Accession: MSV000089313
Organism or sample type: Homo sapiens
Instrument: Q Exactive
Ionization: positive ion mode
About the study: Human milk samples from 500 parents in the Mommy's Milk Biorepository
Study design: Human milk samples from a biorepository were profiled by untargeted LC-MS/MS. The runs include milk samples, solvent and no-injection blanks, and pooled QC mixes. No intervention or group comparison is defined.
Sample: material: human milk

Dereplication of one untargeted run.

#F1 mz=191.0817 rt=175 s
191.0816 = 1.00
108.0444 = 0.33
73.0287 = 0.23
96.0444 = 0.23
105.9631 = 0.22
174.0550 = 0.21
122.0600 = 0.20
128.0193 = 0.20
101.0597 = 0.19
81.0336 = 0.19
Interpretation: Composition C10H11N2O2+; not identified further. Estimated probability 0.91.
Peak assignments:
  73.0287 C3H5O2+ (C7H6N2 lost)
  81.0336 C5H5O+ (C5H6N2O lost)
  96.0444 C5H6NO+ (C5H5NO lost)
  108.0444 C6H6NO+ (C4H5NO lost)
  122.0600 C7H8NO+ (C3H3NO lost)
  174.0550 C10H8NO2+ (NH3 lost)
  191.0816 C10H11N2O2+ (precursor)

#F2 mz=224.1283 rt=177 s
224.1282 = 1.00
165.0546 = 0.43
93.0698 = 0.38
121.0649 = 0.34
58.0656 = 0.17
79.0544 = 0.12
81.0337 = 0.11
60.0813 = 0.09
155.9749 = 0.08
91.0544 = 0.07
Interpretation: Composition C12H18NO3+; not identified further. Estimated probability 1.00.
Peak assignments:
  58.0656 C3H8N+ (C9H10O3 lost)
  60.0813 C3H10N+ (C9H8O3 lost)
  79.0544 C6H7+ (C6H11NO3 lost)
  81.0337 C5H5O+ (C7H13NO2 lost)
  91.0544 C7H7+ (C5H11NO3 lost)
  93.0698 C7H9+ (C5H9NO3 lost)
  121.0649 C8H9O+ (C4H9NO2 lost)
  165.0546 C9H9O3+ (C3H9N lost)
  224.1282 C12H18NO3+ (precursor)

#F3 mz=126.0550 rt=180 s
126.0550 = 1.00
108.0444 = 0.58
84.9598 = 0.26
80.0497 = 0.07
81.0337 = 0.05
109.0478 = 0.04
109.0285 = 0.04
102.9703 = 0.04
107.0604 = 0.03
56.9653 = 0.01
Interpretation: Likely formula C6H7NO2 ([M+H]+, ion C6H8NO2+). Likely class: Phenols. Estimated probability 0.96.
Structure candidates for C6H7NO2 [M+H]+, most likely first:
  4-aminobenzene-1,3-diol, Nc1ccc(O)cc1O 11%
  4-Aminocatechol, Nc1ccc(O)c(O)c1 11%
  3-aminobenzene-1,2-diol, Nc1cccc(O)c1O 7%
  2-aminobenzene-1,3-diol, Nc1c(O)cccc1O 5%
  aminohydroquinone, Nc1cc(O)ccc1O 4%
  something else 62%
Peak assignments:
  80.0497 C5H6N+ (CH2O2 lost)
  81.0337 C5H5O+ (CH3NO lost)
  108.0444 C6H6NO+ (H2O lost)
  109.0285 C6H5O2+ (NH3 lost)
  126.0550 C6H8NO2+ (precursor)

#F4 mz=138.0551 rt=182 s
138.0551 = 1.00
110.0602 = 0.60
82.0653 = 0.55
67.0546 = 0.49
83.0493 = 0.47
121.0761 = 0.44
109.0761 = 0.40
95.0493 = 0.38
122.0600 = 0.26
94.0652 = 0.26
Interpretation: Composition C7H8NO2+; not identified further. Estimated probability 0.99.
Peak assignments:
  67.0546 C5H7+ (C2HNO2 lost)
  82.0653 C5H8N+ (C2O2 lost)
  83.0493 C5H7O+ (C2HNO lost)
  94.0652 C6H8N+ (CO2 lost)
  95.0493 C6H7O+ (HNCO lost)
  110.0602 C6H8NO+ (CO lost)
  138.0551 C7H8NO2+ (precursor)

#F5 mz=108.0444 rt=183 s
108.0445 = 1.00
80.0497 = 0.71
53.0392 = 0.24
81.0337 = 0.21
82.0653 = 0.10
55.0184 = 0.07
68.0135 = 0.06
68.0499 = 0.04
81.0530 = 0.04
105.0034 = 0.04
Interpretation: Composition C6H6NO+; not identified further. Estimated probability 0.99.
Structure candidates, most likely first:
  3-amino-4-hydroxycyclohexa-2,5-dien-1-one, NC1=CC(=O)C=CC1O as [M+H-H2O]+ 18%
  Pyridine-3-carbaldehyde, O=Cc1cccnc1 as [M+H]+ 5%
  something else 77%
Peak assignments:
  53.0392 C4H5+ (C2HNO lost)
  55.0184 C3H3O+ (C3H3N lost)
  68.0135 C3H2NO+ (C3H4 lost)
  80.0497 C5H6N+ (CO lost)
  81.0337 C5H5O+ (HCN lost)
  108.0445 C6H6NO+ (precursor)

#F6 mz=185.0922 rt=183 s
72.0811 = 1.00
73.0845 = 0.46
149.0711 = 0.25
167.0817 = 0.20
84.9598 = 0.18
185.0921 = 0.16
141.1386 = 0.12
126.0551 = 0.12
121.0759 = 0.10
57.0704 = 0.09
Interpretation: Composition C8H13N2O3+; not identified further. Estimated probability 1.00.
Structure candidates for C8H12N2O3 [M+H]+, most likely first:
  4-pyrazin-2-ylbutane-1,2,3-triol, OCC(O)C(O)Cc1cnccn1 14%
  something else 86%
Peak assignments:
  57.0704 C4H9+ (C4H4N2O3 lost)
  72.0811 C4H10N+ (C4H3NO3 lost)
  121.0759 C7H9N2+ (CH2O2 + H2O lost)
  126.0551 C6H8NO2+ (C2H5NO lost)
  149.0711 C8H9N2O+ (2 H2O lost)
  167.0817 C8H11N2O2+ (H2O lost)
  185.0921 C8H13N2O3+ (precursor)

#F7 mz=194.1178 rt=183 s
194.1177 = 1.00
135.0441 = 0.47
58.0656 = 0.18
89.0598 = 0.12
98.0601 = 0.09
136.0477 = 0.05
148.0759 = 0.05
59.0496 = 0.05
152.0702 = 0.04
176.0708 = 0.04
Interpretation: Composition C11H16NO2+; not identified further. Estimated probability 0.99.
Structure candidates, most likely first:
  (3-carboxyphenyl)methyl-trimethylazanium, C[N+](C)(C)Cc1cccc(C(=O)O)c1 as [M]+ 21%
  (4-carboxyphenyl)methyl-trimethylazanium, C[N+](C)(C)Cc1ccc(C(=O)O)cc1 as [M]+ 15%
  1,3-Benzodioxolylbutanamine, CCC(N)Cc1ccc2c(c1)OCO2 as [M+H]+ 8%
  C[N+](C)(C)Cc1ccc2c(c1)OCO2 as [M]+ (in silico) 3%
  something else 53%
Peak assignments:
  58.0656 C3H8N+ (C8H8O2 lost)
  59.0496 C3H7O+ (C8H9NO lost)
  98.0601 C5H8NO+ (C6H8O lost)
  135.0441 C8H7O2+ (C3H9N lost)
  148.0759 C9H10NO+ (C2H6O lost)
  152.0702 C8H10NO2+ (C3H6 lost)
  194.1177 C11H16NO2+ (precursor)

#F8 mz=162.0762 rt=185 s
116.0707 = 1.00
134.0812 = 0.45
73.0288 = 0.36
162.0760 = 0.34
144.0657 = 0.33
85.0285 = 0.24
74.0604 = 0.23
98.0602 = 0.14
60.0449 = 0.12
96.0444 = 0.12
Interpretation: Composition C6H12NO4+; not identified further. Estimated probability 1.00.
Peak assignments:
  60.0449 C2H6NO+ (C4H6O3 lost)
  73.0288 C3H5O2+ (C3H7NO2 lost)
  74.0604 C3H8NO+ (C3H4O3 lost)
  85.0285 C4H5O2+ (C2H7NO2 lost)
  96.0444 C5H6NO+ (CH6O3 lost)
  98.0602 C5H8NO+ (CH2O2 + H2O lost)
  116.0707 C5H10NO2+ (CH2O2 lost)
  134.0812 C5H12NO3+ (CO lost)
  144.0657 C6H10NO3+ (H2O lost)
  162.0760 C6H12NO4+ (precursor)

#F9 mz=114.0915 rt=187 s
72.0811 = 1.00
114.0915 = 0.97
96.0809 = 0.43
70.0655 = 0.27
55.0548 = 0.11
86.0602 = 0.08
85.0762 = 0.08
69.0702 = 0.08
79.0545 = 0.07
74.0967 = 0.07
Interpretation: Composition C6H12NO+; not identified further. Estimated probability 1.00.
Peak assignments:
  55.0548 C4H7+ (C2H5NO lost)
  69.0702 C5H9+ (CH3NO lost)
  70.0655 C4H8N+ (C2H4O lost)
  72.0811 C4H10N+ (C2H2O lost)
  79.0545 C6H7+ (H2O + NH3 lost)
  86.0602 C4H8NO+ (C2H4 lost)
  96.0809 C6H10N+ (H2O lost)
  114.0915 C6H12NO+ (precursor)

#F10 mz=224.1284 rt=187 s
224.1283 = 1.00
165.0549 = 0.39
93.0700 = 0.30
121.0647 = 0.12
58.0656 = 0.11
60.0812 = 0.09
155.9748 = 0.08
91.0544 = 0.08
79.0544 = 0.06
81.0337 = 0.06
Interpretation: Composition C12H18NO3+; not identified further. Estimated probability 1.00.
Peak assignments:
  58.0656 C3H8N+ (C9H10O3 lost)
  60.0812 C3H10N+ (C9H8O3 lost)
  79.0544 C6H7+ (C6H11NO3 lost)
  81.0337 C5H5O+ (C7H13NO2 lost)
  91.0544 C7H7+ (C5H11NO3 lost)
  93.0700 C7H9+ (C5H9NO3 lost)
  121.0647 C8H9O+ (C4H9NO2 lost)
  165.0549 C9H9O3+ (C3H9N lost)
  224.1283 C12H18NO3+ (precursor)

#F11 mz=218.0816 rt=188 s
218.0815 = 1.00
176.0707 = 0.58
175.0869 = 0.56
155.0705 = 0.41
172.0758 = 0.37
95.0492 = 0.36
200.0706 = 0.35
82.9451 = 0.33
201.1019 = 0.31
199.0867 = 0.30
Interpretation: Composition C12H12NO3+; not identified further. Estimated probability 0.99.
Peak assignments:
  95.0492 C6H7O+ (C6H5NO2 lost)
  172.0758 C11H10NO+ (CH2O2 lost)
  176.0707 C10H10NO2+ (C2H2O lost)
  200.0706 C12H10NO2+ (H2O lost)
  218.0815 C12H12NO3+ (precursor)

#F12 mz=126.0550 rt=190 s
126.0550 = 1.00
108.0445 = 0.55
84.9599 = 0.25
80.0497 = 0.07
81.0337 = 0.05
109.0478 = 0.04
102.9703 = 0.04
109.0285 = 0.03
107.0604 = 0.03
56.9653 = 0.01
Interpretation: Likely formula C6H7NO2 ([M+H]+, ion C6H8NO2+). Estimated probability 0.96.
Structure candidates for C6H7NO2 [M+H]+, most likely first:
  4-aminobenzene-1,3-diol, Nc1ccc(O)cc1O 11%
  4-Aminocatechol, Nc1ccc(O)c(O)c1 11%
  3-aminobenzene-1,2-diol, Nc1cccc(O)c1O 7%
  2-aminobenzene-1,3-diol, Nc1c(O)cccc1O 5%
  aminohydroquinone, Nc1cc(O)ccc1O 4%
  something else 62%
Peak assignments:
  80.0497 C5H6N+ (CH2O2 lost)
  81.0337 C5H5O+ (CH3NO lost)
  108.0445 C6H6NO+ (H2O lost)
  109.0285 C6H5O2+ (NH3 lost)
  126.0550 C6H8NO2+ (precursor)

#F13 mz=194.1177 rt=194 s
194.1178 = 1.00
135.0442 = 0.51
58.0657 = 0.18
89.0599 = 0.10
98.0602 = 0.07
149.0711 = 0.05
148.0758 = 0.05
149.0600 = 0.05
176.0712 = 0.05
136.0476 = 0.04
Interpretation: Composition C11H16NO2+; not identified further. Estimated probability 0.99.
Structure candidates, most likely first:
  (3-carboxyphenyl)methyl-trimethylazanium, C[N+](C)(C)Cc1cccc(C(=O)O)c1 as [M]+ 21%
  (4-carboxyphenyl)methyl-trimethylazanium, C[N+](C)(C)Cc1ccc(C(=O)O)cc1 as [M]+ 15%
  1,3-Benzodioxolylbutanamine, CCC(N)Cc1ccc2c(c1)OCO2 as [M+H]+ 8%
  C[N+](C)(C)Cc1ccc2c(c1)OCO2 as [M]+ (in silico) 3%
  something else 53%
Peak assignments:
  58.0657 C3H8N+ (C8H8O2 lost)
  98.0602 C5H8NO+ (C6H8O lost)
  135.0442 C8H7O2+ (C3H9N lost)
  148.0758 C9H10NO+ (C2H6O lost)
  149.0600 C9H9O2+ (C2H7N lost)
  194.1178 C11H16NO2+ (precursor)

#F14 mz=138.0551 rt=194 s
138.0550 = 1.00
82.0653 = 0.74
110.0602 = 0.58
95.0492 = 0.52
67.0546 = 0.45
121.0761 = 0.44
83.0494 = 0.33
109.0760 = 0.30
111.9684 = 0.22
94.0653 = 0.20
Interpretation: Composition C7H8NO2+; not identified further. Estimated probability 0.99.
Peak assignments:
  67.0546 C5H7+ (C2HNO2 lost)
  82.0653 C5H8N+ (C2O2 lost)
  83.0494 C5H7O+ (C2HNO lost)
  94.0653 C6H8N+ (CO2 lost)
  95.0492 C6H7O+ (HNCO lost)
  110.0602 C6H8NO+ (CO lost)
  138.0550 C7H8NO2+ (precursor)

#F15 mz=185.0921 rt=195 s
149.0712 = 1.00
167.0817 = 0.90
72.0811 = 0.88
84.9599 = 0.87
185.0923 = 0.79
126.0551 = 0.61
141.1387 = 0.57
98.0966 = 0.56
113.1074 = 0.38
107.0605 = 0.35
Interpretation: Composition C8H13N2O3+; not identified further. Estimated probability 1.00.
Peak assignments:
  72.0811 C4H10N+ (C4H3NO3 lost)
  98.0966 C6H12N+ (C2HNO3 lost)
  107.0605 C6H7N2+ (C2H6O3 lost)
  113.1074 C6H13N2+ (C2O3 lost)
  126.0551 C6H8NO2+ (C2H5NO lost)
  149.0712 C8H9N2O+ (2 H2O lost)
  167.0817 C8H11N2O2+ (H2O lost)
  185.0923 C8H13N2O3+ (precursor)

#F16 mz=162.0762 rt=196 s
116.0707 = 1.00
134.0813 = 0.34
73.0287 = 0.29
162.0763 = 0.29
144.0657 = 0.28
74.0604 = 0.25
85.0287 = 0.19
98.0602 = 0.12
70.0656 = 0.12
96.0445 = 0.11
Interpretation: Composition C6H12NO4+; not identified further. Estimated probability 1.00.
Peak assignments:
  70.0656 C4H8N+ (C2H4O4 lost)
  73.0287 C3H5O2+ (C3H7NO2 lost)
  74.0604 C3H8NO+ (C3H4O3 lost)
  85.0287 C4H5O2+ (C2H7NO2 lost)
  96.0445 C5H6NO+ (CH6O3 lost)
  98.0602 C5H8NO+ (CH2O2 + H2O lost)
  116.0707 C5H10NO2+ (CH2O2 lost)
  134.0813 C5H12NO3+ (CO lost)
  144.0657 C6H10NO3+ (H2O lost)
  162.0763 C6H12NO4+ (precursor)

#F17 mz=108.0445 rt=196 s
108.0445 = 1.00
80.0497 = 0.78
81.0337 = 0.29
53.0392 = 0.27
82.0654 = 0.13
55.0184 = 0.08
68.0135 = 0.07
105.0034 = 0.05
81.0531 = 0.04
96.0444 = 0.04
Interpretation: Composition C6H6NO+; not identified further. Estimated probability 0.99.
Structure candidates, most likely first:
  3-amino-4-hydroxycyclohexa-2,5-dien-1-one, NC1=CC(=O)C=CC1O as [M+H-H2O]+ 18%
  Pyridine-3-carbaldehyde, O=Cc1cccnc1 as [M+H]+ 5%
  something else 77%
Peak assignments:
  53.0392 C4H5+ (C2HNO lost)
  55.0184 C3H3O+ (C3H3N lost)
  68.0135 C3H2NO+ (C3H4 lost)
  80.0497 C5H6N+ (CO lost)
  81.0337 C5H5O+ (HCN lost)
  108.0445 C6H6NO+ (precursor)

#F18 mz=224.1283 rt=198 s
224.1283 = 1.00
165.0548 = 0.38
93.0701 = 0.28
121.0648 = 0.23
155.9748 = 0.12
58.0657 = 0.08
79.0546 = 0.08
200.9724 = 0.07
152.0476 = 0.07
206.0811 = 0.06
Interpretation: Composition C12H18NO3+; not identified further. Estimated probability 1.00.
Peak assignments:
  58.0657 C3H8N+ (C9H10O3 lost)
  79.0546 C6H7+ (C6H11NO3 lost)
  93.0701 C7H9+ (C5H9NO3 lost)
  121.0648 C8H9O+ (C4H9NO2 lost)
  152.0476 C8H8O3+•
  165.0548 C9H9O3+ (C3H9N lost)
  224.1283 C12H18NO3+ (precursor)

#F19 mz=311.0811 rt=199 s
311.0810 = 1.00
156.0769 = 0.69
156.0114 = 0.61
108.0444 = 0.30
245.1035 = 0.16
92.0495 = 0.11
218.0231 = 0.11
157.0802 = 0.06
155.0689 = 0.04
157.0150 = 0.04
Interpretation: Neutral formula C12H14N4O4S ([M+H]+); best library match Sulfadimethoxine, SMILES COc1cc(NS(=O)(=O)c2ccc(N)cc2)nc(OC)n1. Alternative with the same formula: Sulfadoxine (COc1ncnc(NS(=O)(=O)c2ccc(N)cc2)c1OC).
Peak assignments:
  92.0495 C6H6N+
  108.0444 C6H6NO+
  156.0114 C6H6NO2S+ (C6H9N3O2 lost)
  156.0769 C6H10N3O2+ (C6H5NO2S lost)
  218.0231 C6H8N3O4S+ (C6H7N lost)
  245.1035 C12H13N4O2+ (H2O2S lost)
  311.0810 C12H15N4O4S+ (precursor)

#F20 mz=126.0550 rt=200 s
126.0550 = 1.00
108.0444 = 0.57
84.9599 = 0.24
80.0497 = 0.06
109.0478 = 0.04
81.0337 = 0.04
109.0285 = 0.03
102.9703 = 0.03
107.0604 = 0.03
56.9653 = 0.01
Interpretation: Likely formula C6H7NO2 ([M+H]+, ion C6H8NO2+). Estimated probability 0.96.
Structure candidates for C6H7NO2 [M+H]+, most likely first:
  4-aminobenzene-1,3-diol, Nc1ccc(O)cc1O 11%
  4-Aminocatechol, Nc1ccc(O)c(O)c1 11%
  3-aminobenzene-1,2-diol, Nc1cccc(O)c1O 7%
  2-aminobenzene-1,3-diol, Nc1c(O)cccc1O 5%
  aminohydroquinone, Nc1cc(O)ccc1O 4%
  something else 62%
Peak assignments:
  80.0497 C5H6N+ (CH2O2 lost)
  81.0337 C5H5O+ (CH3NO lost)
  108.0444 C6H6NO+ (H2O lost)
  109.0285 C6H5O2+ (NH3 lost)
  126.0550 C6H8NO2+ (precursor)

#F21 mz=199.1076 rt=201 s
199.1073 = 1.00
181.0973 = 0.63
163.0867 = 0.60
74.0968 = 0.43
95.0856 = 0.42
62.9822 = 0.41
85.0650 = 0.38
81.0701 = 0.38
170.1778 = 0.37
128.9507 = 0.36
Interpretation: Best ion formula, uncertain: C9H15N2O3+. Estimated probability 0.83.
Peak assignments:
  74.0968 C4H12N+ (C5H3NO3 lost)
  81.0701 C6H9+ (C3H6N2O3 lost)
  85.0650 C5H9O+ (C4H6N2O2 lost)
  95.0856 C7H11+ (C2H4N2O3 lost)
  163.0867 C9H11N2O+ (2 H2O lost)
  181.0973 C9H13N2O2+ (H2O lost)
  199.1073 C9H15N2O3+ (precursor)

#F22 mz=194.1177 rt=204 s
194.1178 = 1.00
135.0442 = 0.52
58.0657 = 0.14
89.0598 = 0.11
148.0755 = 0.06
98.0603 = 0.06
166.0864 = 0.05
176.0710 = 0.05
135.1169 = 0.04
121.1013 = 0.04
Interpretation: Composition C11H16NO2+; not identified further. Estimated probability 0.99.
Structure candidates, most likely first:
  (3-carboxyphenyl)methyl-trimethylazanium, C[N+](C)(C)Cc1cccc(C(=O)O)c1 as [M]+ 22%
  (4-carboxyphenyl)methyl-trimethylazanium, C[N+](C)(C)Cc1ccc(C(=O)O)cc1 as [M]+ 17%
  1,3-Benzodioxolylbutanamine, CCC(N)Cc1ccc2c(c1)OCO2 as [M+H]+ 11%
  C[N+](C)(C)CC(=O)c1ccc(O)cc1 as [M]+ (in silico) 3%
  something else 47%
Peak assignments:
  58.0657 C3H8N+ (C8H8O2 lost)
  98.0603 C5H8NO+ (C6H8O lost)
  121.1013 C9H13+ (C2H3NO2 lost)
  135.0442 C8H7O2+ (C3H9N lost)
  135.1169 C10H15+ (CHNO2 lost)
  148.0755 C9H10NO+ (C2H6O lost)
  166.0864 C9H12NO2+ (C2H4 lost)
  194.1178 C11H16NO2+ (precursor)

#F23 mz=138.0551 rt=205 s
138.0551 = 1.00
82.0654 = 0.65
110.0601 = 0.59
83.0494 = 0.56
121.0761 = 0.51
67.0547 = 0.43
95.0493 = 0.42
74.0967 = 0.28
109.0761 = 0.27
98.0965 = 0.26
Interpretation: Composition C7H8NO2+; not identified further. Estimated probability 0.97.
Peak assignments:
  67.0547 C5H7+ (C2HNO2 lost)
  82.0654 C5H8N+ (C2O2 lost)
  83.0494 C5H7O+ (C2HNO lost)
  95.0493 C6H7O+ (HNCO lost)
  110.0601 C6H8NO+ (CO lost)
  138.0551 C7H8NO2+ (precursor)

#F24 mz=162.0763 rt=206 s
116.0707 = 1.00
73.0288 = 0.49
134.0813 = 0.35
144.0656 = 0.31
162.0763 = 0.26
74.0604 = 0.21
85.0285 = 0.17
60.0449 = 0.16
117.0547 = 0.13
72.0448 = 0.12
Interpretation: Composition C6H12NO4+; not identified further. Estimated probability 1.00.
Peak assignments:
  60.0449 C2H6NO+ (C4H6O3 lost)
  72.0448 C3H6NO+ (C3H6O3 lost)
  73.0288 C3H5O2+ (C3H7NO2 lost)
  74.0604 C3H8NO+ (C3H4O3 lost)
  85.0285 C4H5O2+ (C2H7NO2 lost)
  116.0707 C5H10NO2+ (CH2O2 lost)
  117.0547 C5H9O3+ (CH3NO lost)
  134.0813 C5H12NO3+ (CO lost)
  144.0656 C6H10NO3+ (H2O lost)
  162.0763 C6H12NO4+ (precursor)

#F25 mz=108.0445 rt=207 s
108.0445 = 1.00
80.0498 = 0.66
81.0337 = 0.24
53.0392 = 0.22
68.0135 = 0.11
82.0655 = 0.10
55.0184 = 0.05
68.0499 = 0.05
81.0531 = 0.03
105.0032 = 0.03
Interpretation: Composition C6H6NO+; not identified further. Estimated probability 0.99.
Structure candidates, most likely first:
  3-amino-4-hydroxycyclohexa-2,5-dien-1-one, NC1=CC(=O)C=CC1O as [M+H-H2O]+ 18%
  Pyridine-3-carbaldehyde, O=Cc1cccnc1 as [M+H]+ 5%
  something else 77%
Peak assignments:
  53.0392 C4H5+ (C2HNO lost)
  55.0184 C3H3O+ (C3H3N lost)
  68.0135 C3H2NO+ (C3H4 lost)
  80.0498 C5H6N+ (CO lost)
  81.0337 C5H5O+ (HCN lost)
  108.0445 C6H6NO+ (precursor)

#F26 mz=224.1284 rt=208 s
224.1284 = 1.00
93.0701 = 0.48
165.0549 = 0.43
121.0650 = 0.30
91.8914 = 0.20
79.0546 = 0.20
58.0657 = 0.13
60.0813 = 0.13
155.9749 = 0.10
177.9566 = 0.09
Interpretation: Composition C12H18NO3+; not identified further. Estimated probability 1.00.
Peak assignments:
  58.0657 C3H8N+ (C9H10O3 lost)
  60.0813 C3H10N+ (C9H8O3 lost)
  79.0546 C6H7+ (C6H11NO3 lost)
  93.0701 C7H9+ (C5H9NO3 lost)
  121.0650 C8H9O+ (C4H9NO2 lost)
  165.0549 C9H9O3+ (C3H9N lost)
  224.1284 C12H18NO3+ (precursor)

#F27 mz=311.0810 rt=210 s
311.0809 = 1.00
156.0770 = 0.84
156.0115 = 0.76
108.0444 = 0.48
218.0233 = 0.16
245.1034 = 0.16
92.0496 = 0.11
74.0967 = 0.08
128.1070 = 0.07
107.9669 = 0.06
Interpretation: [M+H]+ of C12H14N4O4S. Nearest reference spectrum Sulfadimethoxine, COc1cc(NS(=O)(=O)c2ccc(N)cc2)nc(OC)n1; the fit is partial, so an isomer is as likely. Could also be Sulfadoxine (COc1ncnc(NS(=O)(=O)c2ccc(N)cc2)c1OC).
Peak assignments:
  92.0496 C6H6N+
  108.0444 C6H6NO+
  156.0115 C6H6NO2S+ (C6H9N3O2 lost)
  156.0770 C6H10N3O2+ (C6H5NO2S lost)
  218.0233 C6H8N3O4S+ (C6H7N lost)
  245.1034 C12H13N4O2+ (H2O2S lost)
  311.0809 C12H15N4O4S+ (precursor)

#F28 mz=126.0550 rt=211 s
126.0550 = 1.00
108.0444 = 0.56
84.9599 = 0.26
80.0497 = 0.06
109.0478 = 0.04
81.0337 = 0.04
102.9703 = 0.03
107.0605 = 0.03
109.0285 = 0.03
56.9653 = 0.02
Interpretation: Likely formula C6H7NO2 ([M+H]+, ion C6H8NO2+). Likely class: Phenols. Estimated probability 0.96.
Structure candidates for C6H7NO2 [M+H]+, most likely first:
  4-aminobenzene-1,3-diol, Nc1ccc(O)cc1O 11%
  4-Aminocatechol, Nc1ccc(O)c(O)c1 11%
  3-aminobenzene-1,2-diol, Nc1cccc(O)c1O 7%
  2-aminobenzene-1,3-diol, Nc1c(O)cccc1O 5%
  aminohydroquinone, Nc1cc(O)ccc1O 4%
  something else 62%
Peak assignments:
  80.0497 C5H6N+ (CH2O2 lost)
  81.0337 C5H5O+ (CH3NO lost)
  108.0444 C6H6NO+ (H2O lost)
  109.0285 C6H5O2+ (NH3 lost)
  126.0550 C6H8NO2+ (precursor)

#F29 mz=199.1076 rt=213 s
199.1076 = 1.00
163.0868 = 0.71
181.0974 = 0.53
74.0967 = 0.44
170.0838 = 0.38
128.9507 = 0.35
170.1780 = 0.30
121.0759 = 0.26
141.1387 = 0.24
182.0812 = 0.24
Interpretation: Likely formula C9H14N2O3 ([M+H]+, ion C9H15N2O3+). Estimated probability 0.91.
Structure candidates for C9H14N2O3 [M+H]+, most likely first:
  2-Methyl-3-(2',3',4'-trihydroxybutyl)pyrazine, Cc1nccnc1CC(O)C(O)CO 44%
  something else 56%
Peak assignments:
  74.0967 C4H12N+ (C5H3NO3 lost)
  121.0759 C7H9N2+ (C2H6O3 lost)
  163.0868 C9H11N2O+ (2 H2O lost)
  181.0974 C9H13N2O2+ (H2O lost)
  182.0812 C9H12NO3+ (NH3 lost)
  199.1076 C9H15N2O3+ (precursor)

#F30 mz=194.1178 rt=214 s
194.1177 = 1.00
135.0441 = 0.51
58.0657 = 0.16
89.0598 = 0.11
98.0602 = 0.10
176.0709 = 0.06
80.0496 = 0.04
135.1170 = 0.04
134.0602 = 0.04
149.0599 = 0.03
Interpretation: Composition C11H16NO2+; not identified further. Estimated probability 0.99.
Structure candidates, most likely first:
  (3-carboxyphenyl)methyl-trimethylazanium, C[N+](C)(C)Cc1cccc(C(=O)O)c1 as [M]+ 22%
  (4-carboxyphenyl)methyl-trimethylazanium, C[N+](C)(C)Cc1ccc(C(=O)O)cc1 as [M]+ 15%
  1,3-Benzodioxolylbutanamine, CCC(N)Cc1ccc2c(c1)OCO2 as [M+H]+ 8%
  C[N+](C)(C)Cc1ccc2c(c1)OCO2 as [M]+ (in silico) 3%
  something else 52%
Peak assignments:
  58.0657 C3H8N+ (C8H8O2 lost)
  80.0496 C5H6N+ (C6H10O2 lost)
  98.0602 C5H8NO+ (C6H8O lost)
  134.0602 C8H8NO+ (C3H8O lost)
  135.0441 C8H7O2+ (C3H9N lost)
  135.1170 C10H15+ (CHNO2 lost)
  149.0599 C9H9O2+ (C2H7N lost)
  194.1177 C11H16NO2+ (precursor)
